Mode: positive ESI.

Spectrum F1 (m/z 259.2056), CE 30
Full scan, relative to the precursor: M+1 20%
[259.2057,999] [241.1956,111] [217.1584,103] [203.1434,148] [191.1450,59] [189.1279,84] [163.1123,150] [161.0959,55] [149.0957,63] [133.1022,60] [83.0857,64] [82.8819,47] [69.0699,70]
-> The ion is C18H27O+. Elutes at 18.3 min.
Peak assignments: 69.0699 = C5H9+ loss of C13H18O; 83.0857 = C6H11+ loss of C12H16O; 133.1022 = C10H13+ loss of C8H14O; 149.0957 = C10H13O+ loss of C8H14; 161.0959 = C11H13O+ loss of C7H14; 163.1123 = C11H15O+ loss of C7H12; 189.1279 = C13H17O+ loss of C5H10; 203.1434 = C14H19O+ loss of C4H8; 217.1584 = C15H21O+ loss of C3H6; 241.1956 = C18H25+ loss of H2O; 259.2057 = C18H27O+ (precursor)

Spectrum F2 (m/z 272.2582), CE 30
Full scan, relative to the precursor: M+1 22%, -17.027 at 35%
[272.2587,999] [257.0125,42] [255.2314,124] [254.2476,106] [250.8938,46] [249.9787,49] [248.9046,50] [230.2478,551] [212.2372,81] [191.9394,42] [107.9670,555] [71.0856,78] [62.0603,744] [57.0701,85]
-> Fragments are those of a N-acylethanolamine. Mass fits NAE 14:0, C16H33NO2, as [M+H]+. Elutes at 18.1 min.
Peak assignments: 57.0701 = C4H9+; 62.0603 = C2H8NO+; 71.0856 = C5H11+; 212.2372 = C14H30N+ loss of C2H4O2; 230.2478 = C14H32NO+ loss of C2H2O; 254.2476 = C16H32NO+ loss of H2O; 255.2314 = C16H31O2+ loss of NH3; 272.2587 = C16H34NO2+ (precursor)

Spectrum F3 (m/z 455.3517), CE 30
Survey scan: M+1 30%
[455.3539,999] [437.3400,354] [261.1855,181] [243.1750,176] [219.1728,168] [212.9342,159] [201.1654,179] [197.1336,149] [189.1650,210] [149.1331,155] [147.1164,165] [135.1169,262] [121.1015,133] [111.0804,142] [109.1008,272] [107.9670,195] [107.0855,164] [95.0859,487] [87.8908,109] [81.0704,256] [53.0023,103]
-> The ion is C30H47O3+. Likely class: Prenol lipids. Elutes at 18.2 min.
Peak assignments: 53.0023 = C3HO+; 81.0704 = C6H9+; 95.0859 = C7H11+; 107.0855 = C8H11+; 109.1008 = C8H13+; 111.0804 = C7H11O+; 121.1015 = C9H13+; 135.1169 = C10H15+; 147.1164 = C11H15+; 149.1331 = C11H17+; 197.1336 = C15H17+; 243.1750 = C17H23O+; 261.1855 = C17H25O2+ loss of C13H22O; 455.3539 = C30H47O3+ (precursor)
Structure candidates, most likely first: 8% Anwuweizonic acid, CC(=CCCC(C)C1CCC2(C)C3=C(CCC12C)C1(C)CCC(=O)C(C)(C)C1CC3)C(=O)O as [M+H]+; 4% Lycernuic ketone c, CC12CCC3C(C)(CO)C(O)CCC3(C)C1CCC1C(=CC(=O)C3C(C)(C)C(O)CCC13C)C2 as [M+H-H2O]+; 3% Triptotriterpenic acid A, CC1(C(=O)O)CC(O)C2(C)CCC3(C)C(=CCC4C5(C)CCC(O)C(C)(C)C5CCC43C)C2C1 as [M+H-H2O]+; 85% none of these

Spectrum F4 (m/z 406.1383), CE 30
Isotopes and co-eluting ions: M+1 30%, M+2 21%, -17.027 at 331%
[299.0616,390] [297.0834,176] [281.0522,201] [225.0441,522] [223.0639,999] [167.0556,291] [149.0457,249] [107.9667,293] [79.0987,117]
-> No confident match or formula. Elutes at 18.3 min.

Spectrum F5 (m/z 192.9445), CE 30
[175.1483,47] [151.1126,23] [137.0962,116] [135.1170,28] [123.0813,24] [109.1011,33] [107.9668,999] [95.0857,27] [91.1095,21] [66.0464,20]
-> No confident match or formula. Elutes at 18.3 min.

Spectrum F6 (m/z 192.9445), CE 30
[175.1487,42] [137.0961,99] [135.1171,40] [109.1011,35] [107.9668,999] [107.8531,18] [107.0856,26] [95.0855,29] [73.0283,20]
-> No annotation. Elutes at 18.2 min.

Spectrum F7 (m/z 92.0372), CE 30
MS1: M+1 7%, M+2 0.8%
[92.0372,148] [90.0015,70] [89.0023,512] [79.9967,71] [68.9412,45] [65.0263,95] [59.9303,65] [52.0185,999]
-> No confident match or formula. Elutes at 18.3 min.

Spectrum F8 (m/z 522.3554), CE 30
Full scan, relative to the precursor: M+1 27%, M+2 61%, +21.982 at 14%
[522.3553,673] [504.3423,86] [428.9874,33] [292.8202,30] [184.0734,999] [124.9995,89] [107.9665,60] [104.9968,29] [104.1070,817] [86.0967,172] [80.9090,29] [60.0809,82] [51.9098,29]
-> Lipid: LPC 18:1 (C26H52NO7P, [M+H]+). Elutes at 18.4 min.
Peak assignments: 60.0809 = C3H10N+; 86.0967 = C5H12N+; 104.1070 = C5H14NO+; 124.9995 = C2H6O4P+; 184.0734 = C5H15NO4P+; 522.3553 = C26H53NO7P+ (precursor)

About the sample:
Instrument: Thermo Q Exactive Orbitrap
Sample: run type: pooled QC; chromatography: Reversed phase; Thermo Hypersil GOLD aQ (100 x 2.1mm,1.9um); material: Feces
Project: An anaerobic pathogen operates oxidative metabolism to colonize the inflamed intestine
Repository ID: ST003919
